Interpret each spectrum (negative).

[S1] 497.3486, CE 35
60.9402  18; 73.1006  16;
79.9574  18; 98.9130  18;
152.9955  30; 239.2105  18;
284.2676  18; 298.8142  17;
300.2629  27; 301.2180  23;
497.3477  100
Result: Unknown. RT = 10.4 min

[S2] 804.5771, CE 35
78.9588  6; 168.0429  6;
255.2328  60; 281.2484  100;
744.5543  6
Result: Lipid: PC 16:0_18:1 (C42H82NO8P, [M+HCOO]-). RT = 10.4 min.
Peaks: 744.5543: C41H79NO8P- (loss of C2H4O2) | 281.2484: C18H33O2- | 255.2328: C16H31O2- | 168.0429: C4H11NO4P- | 78.9588: O3P-

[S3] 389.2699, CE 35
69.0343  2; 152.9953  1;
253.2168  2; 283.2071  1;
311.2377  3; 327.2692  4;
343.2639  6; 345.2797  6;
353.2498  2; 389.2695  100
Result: Ion formula C24H37O4-; adduct and structure open. Class: Steroids and steroid derivatives. (p = 1.00). RT = 10.4 min.
Peaks: 389.2695: precursor | 345.2797: C23H37O2- (loss of CO2) | 343.2639: C23H35O2- (loss of CH2O2) | 327.2692: C23H35O- (loss of CH2O3) | 311.2377: C22H31O- (loss of C2H6O3) | 283.2071: C20H27O- | 253.2168: C16H29O2- | 69.0343: C4H5O-

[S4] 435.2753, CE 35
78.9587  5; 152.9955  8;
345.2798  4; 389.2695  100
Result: Ion formula C25H39O6-; adduct and structure open. (p = 0.98). RT = 10.4 min.
Peaks: 389.2695: C24H37O4- (loss of CH2O2) | 345.2798: C23H37O2- (loss of C2H2O4)

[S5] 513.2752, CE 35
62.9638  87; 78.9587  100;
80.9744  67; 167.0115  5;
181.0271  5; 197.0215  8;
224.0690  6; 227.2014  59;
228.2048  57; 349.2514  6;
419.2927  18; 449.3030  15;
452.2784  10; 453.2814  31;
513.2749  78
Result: The ion is best explained as C23H47O8P2-. RT = 10.5 min.
Peaks: 513.2749: precursor | 419.2927: C22H44O5P- (loss of CH3O3P) | 349.2514: C18H38O4P- | 227.2014: C14H27O2- | 181.0271: C5H10O5P- | 167.0115: C4H8O5P- | 80.9744: H2O3P- | 78.9587: O3P-

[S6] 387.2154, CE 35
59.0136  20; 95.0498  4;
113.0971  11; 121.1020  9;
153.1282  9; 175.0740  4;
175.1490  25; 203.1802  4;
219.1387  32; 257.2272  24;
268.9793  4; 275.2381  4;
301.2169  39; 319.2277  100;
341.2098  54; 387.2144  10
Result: Ion formula C21H32NaO5-; adduct and structure open. Another ion of the same compound would help confirm this. (p = 0.97). RT = 10.5 min.
Peaks: 387.2144: precursor | 341.2098: C20H30NaO3- (loss of CH2O2) | 319.2277: C20H31O3- (loss of CHNaO2) | 301.2169: C20H29O2- (loss of CH3NaO3) | 275.2381: C19H31O- | 257.2272: C19H29- | 219.1387: C14H19O2- | 203.1802: C15H23- | 175.1490: C13H19- | 175.0740: C9H12NaO2- | 153.1282: C10H17O- | 121.1020: C9H13- | 113.0971: C7H13O- | 95.0498: C6H7O- | 59.0136: C2H3O2-

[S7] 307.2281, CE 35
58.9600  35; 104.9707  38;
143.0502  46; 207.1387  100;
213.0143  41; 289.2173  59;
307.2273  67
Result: Ion formula C19H31O3-; adduct and structure open. (p = 0.92). RT = 10.5 min.
Peaks: 307.2273: precursor | 289.2173: C19H29O2- (loss of H2O) | 207.1387: C13H19O2- | 143.0502: C10H7O-

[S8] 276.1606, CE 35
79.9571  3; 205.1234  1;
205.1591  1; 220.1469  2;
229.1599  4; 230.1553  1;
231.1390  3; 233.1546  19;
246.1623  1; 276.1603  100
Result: Ion formula C16H22NO3-; adduct and structure open. Class: Benzene and substituted derivatives. (p = 1.00). RT = 10.5 min.
Peaks: 276.1603: precursor | 233.1546: C15H21O2- (loss of HNCO) | 231.1390: C15H19O2- (loss of CH3NO) | 230.1553: C15H20NO- (loss of CH2O2) | 220.1469: C14H20O2-• | 205.1591: C14H21O- (loss of C2HNO2) | 205.1234: C13H17O2- (loss of C3H5NO)

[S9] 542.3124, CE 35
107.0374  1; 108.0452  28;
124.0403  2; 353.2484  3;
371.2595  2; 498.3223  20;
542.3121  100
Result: Likely formula C31H45NO7 ([M-H]-, ion C31H44NO7-). Class: Steroids and steroid derivatives. (p = 0.94). RT = 10.6 min.
Possible structures for C31H45NO7 [M-H]- (probability): CC(CCC(=O)O)C1CCC2C3C(O)CC4CC(Nc5c(O)cccc5C(=O)O)CCC4(C)C3CC(O)C12C (26%) | CC(CCC(=O)Nc1ccc(O)c(C(=O)O)c1)C1CCC2C3C(O)CC4CC(O)CCC4(C)C3CC(O)C12C (in silico) (5%) | not listed (69%)
Peaks: 542.3121: precursor | 498.3223: C30H44NO5- (loss of CO2) | 371.2595: C24H35O3- | 353.2484: C24H33O2- | 124.0403: C6H6NO2- | 108.0452: C6H6NO-

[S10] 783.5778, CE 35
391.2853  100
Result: Ion formula C48H79O8-; adduct and structure open. Class: Steroids and steroid derivatives. (p = 0.98). RT = 10.7 min.
Peaks: 391.2853: C24H39O4-

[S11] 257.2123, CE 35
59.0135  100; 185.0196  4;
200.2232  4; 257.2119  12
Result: Ion formula C15H29O3-; adduct and structure open. (p = 0.92). RT = 10.8 min.
Peaks: 257.2119: precursor | 59.0135: C2H3O2-

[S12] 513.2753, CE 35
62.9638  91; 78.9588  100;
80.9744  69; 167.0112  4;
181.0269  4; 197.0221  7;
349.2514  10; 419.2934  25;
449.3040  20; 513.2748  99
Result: Level 4: C23H47O8P2-. RT = 10.8 min.
Peaks: 513.2748: precursor | 419.2934: C22H44O5P- (loss of CH3O3P) | 349.2514: C18H38O4P- | 181.0269: C5H10O5P- | 167.0112: C4H8O5P- | 80.9744: H2O3P- | 78.9588: O3P-

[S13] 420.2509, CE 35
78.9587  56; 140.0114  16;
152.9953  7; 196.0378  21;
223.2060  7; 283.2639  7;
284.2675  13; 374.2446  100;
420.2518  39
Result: Unassigned. RT = 10.8 min

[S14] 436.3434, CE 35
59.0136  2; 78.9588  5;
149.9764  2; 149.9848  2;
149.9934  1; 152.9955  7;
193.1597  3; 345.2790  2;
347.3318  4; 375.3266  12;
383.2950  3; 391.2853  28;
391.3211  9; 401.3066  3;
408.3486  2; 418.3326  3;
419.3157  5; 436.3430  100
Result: Ion formula C26H46NO4-; adduct and structure open. (p = 0.95). RT = 10.8 min.
Peaks: 436.3430: precursor | 419.3157: C26H43O4- (loss of NH3) | 418.3326: C26H44NO3- (loss of H2O) | 408.3486: C25H46NO3- (loss of CO) | 391.3211: C25H43O3- (loss of CH3NO) | 391.2853: C24H39O4- (loss of C2H7N) | 383.2950: C26H39O2- (loss of 2 H2O + NH3) | 375.3266: C25H43O2- (loss of CH3NO2) | 347.3318: C24H43O- (loss of C2H3NO3) | 345.2790: C23H37O2- (loss of C3H9NO2) | 193.1597: C13H21O- | 59.0136: C2H3O2-

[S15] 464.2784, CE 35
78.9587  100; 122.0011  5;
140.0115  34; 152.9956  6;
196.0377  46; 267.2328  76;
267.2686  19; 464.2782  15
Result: Ion formula C22H43NO7P-; adduct and structure open. (p = 1.00). RT = 11.0 min.
Peaks: 464.2782: precursor | 267.2686: C18H35O- | 267.2328: C17H31O2- | 196.0377: C5H11NO5P- | 152.9956: C3H6O5P- | 140.0115: C2H7NO4P- | 122.0011: C2H5NO3P- | 78.9587: O3P-

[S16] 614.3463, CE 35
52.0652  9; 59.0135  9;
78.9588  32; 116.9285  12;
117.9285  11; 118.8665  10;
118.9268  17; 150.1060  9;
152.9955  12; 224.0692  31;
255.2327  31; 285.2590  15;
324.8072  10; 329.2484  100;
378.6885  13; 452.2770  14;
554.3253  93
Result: Lipid: LPC 22:5 (C30H52NO7P, [M+HCOO]-). RT = 11.1 min.
Peaks: 554.3253: C29H49NO7P- (loss of C2H4O2) | 452.2770: C21H43NO7P- | 329.2484: C22H33O2- | 285.2590: C21H33- | 255.2327: C16H31O2- | 224.0692: C7H15NO5P- | 152.9955: C3H6O5P- | 78.9588: O3P- | 59.0135: C2H3O2-

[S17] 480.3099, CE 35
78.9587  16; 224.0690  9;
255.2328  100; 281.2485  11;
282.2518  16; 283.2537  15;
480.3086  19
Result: Ion formula C23H47NO7P-; adduct and structure open. Class: Glycerophospholipids. (p = 0.98). RT = 11.1 min.
Peaks: 480.3086: precursor | 281.2485: C18H33O2- | 255.2328: C16H31O2- | 224.0690: C7H15NO5P- | 78.9587: O3P-

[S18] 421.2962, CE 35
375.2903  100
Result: Ion formula C25H41O5-; adduct and structure open. (p = 1.00). RT = 11.2 min.
Peaks: 375.2903: C24H39O3- (loss of CH2O2)

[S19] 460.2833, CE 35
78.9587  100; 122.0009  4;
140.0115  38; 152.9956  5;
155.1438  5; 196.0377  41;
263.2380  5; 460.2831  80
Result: Ion formula C23H43NO6P-; adduct and structure open. Class: Glycerophospholipids. (p = 1.00). RT = 11.2 min.
Peaks: 460.2831: precursor | 263.2380: C18H31O- | 196.0377: C5H11NO5P- | 155.1438: C10H19O- | 152.9956: C3H6O5P- | 140.0115: C2H7NO4P- | 122.0009: C2H5NO3P- | 78.9587: O3P-

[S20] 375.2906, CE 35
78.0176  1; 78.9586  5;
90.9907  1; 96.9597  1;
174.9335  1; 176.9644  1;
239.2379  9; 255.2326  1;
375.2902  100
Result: Ion formula C24H39O3-; adduct and structure open. (p = 0.98). RT = 11.2 min.
Peaks: 375.2902: precursor | 255.2326: C16H31O2- | 239.2379: C16H31O-

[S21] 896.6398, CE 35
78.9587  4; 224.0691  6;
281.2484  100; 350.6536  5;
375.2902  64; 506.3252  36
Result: Unassigned. RT = 11.3 min

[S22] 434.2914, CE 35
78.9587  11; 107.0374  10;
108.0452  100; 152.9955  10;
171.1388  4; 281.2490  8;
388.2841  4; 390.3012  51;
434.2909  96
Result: Ion formula C25H40NO5-; adduct and structure open. Class: Benzene and substituted derivatives. (p = 0.97). RT = 11.4 min.
Peaks: 434.2909: precursor | 390.3012: C24H40NO3- (loss of CO2) | 388.2841: C24H38NO3- (loss of CH2O2) | 171.1388: C10H19O2- | 108.0452: C6H6NO- | 107.0374: C6H5NO-•

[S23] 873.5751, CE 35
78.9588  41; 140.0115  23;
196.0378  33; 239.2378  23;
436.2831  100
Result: Ion formula C42H87N2O12P2-; adduct and structure open. Class: Glycerophospholipids. (p = 0.98). RT = 11.5 min.
Peaks: 436.2831: C21H43NO6P- | 239.2378: C16H31O- | 196.0378: C5H11NO5P- | 140.0115: C2H7NO4P- | 78.9588: O3P-

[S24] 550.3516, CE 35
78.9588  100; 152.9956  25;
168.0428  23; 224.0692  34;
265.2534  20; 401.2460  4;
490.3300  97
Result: Ion formula C27H53NO8P-; adduct and structure open. Class: Glycerophospholipids. (p = 1.00). RT = 11.7 min.
Peaks: 490.3300: C25H49NO6P- (loss of C2H4O2) | 401.2460: C21H38O5P- | 265.2534: C18H33O- | 224.0692: C7H15NO5P- | 168.0428: C4H11NO4P- | 152.9956: C3H6O5P- | 78.9588: O3P-

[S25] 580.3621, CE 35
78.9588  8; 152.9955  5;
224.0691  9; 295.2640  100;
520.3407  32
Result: [M+HCOO]- of LPC 19:1, C27H54NO7P (rule-based lipid annotation). RT = 11.7 min.
Peaks: 520.3407: C26H51NO7P- (loss of C2H4O2) | 295.2640: C19H35O2- | 224.0691: C7H15NO5P- | 152.9955: C3H6O5P- | 78.9588: O3P-

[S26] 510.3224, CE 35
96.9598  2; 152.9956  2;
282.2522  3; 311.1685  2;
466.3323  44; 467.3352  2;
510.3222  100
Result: Likely formula C31H45NO5 ([M-H]-, ion C31H44NO5-). Class: Steroids and steroid derivatives. (p = 0.91). RT = 11.8 min.
Possible structures for C31H45NO5 [M-H]- (probability): CC(CCC(=O)O)C1CCC2C3CCC4CC(Nc5c(O)cccc5C(=O)O)CCC4(C)C3CCC12C (20%) | CC(CCC(=O)Nc1ccc(O)c(C(=O)O)c1)C1CCC2C3CCC4CC(O)CCC4(C)C3CCC12C (in silico) (10%) | CC(CCC(=O)O)C1CCC2C3CCC4CC(Nc5cc(C(=O)O)ccc5O)CCC4(C)C3CCC12C (7%) | not listed (63%)
Peaks: 510.3222: precursor | 466.3323: C30H44NO3- (loss of CO2)

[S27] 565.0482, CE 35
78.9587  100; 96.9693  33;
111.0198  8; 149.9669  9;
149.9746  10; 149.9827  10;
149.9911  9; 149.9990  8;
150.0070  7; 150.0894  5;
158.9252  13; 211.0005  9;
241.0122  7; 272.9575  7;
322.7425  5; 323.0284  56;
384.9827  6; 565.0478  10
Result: Likely formula C15H24N2O17P2 ([M-H]-, ion C15H23N2O17P2-). Class: Pyrimidine nucleotides. (p = 0.95). RT = 13.1 min.
Possible structures for C15H24N2O17P2 [M-H]- (probability): Uridine diphosphate glucose, O=c1nc(O)ccn1C1OC(COP(=O)(O)OP(=O)(O)OC2OC(CO)C(O)C(O)C2O)C(O)C1O (30%) | O=CC(O)C(O)C(O)C(CO)OP(=O)(OCC1OC(n2ccc(=O)[nH]c2=O)C(O)C1O)OP(=O)(O)O (12%) | O=c1ccn(C2OC(COP(=O)(O)OP(=O)(O)OC3OC(C(O)CO)C(O)C3O)C(O)C2O)c(=O)[nH]1 (6%) | O=c1ccn(C2OC(COP(=O)(O)OP(=O)(O)OCC3(O)OC(CO)C(O)C3O)C(O)C2O)c(=O)[nH]1 (5%) | O=c1ccn(C2OC(COP(=O)(O)OP(=O)(O)OCC3OC(O)C(O)C(O)C3O)C(O)C2O)c(=O)[nH]1 (4%) | not listed (43%)
Peaks: 565.0478: precursor | 384.9827: C9H11N2O11P2- | 323.0284: C9H12N2O9P- | 241.0122: C6H10O8P- | 211.0005: C5H8O7P- | 111.0198: C4H3N2O2- | 96.9693: H2O4P- | 78.9587: O3P-

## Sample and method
Source: Homo sapiens
Mass spectrometer: Thermo Fusion Tribrid Orbitrap
Sample: clinical group: ulcerative colitis; treatment: after FMT-AID; material: colon biopsy; chromatography: Reversed phase; ACQUITY UPLC CSH C18 (100 x 1 mm, 1.7 um); factor: Post-FMT
Data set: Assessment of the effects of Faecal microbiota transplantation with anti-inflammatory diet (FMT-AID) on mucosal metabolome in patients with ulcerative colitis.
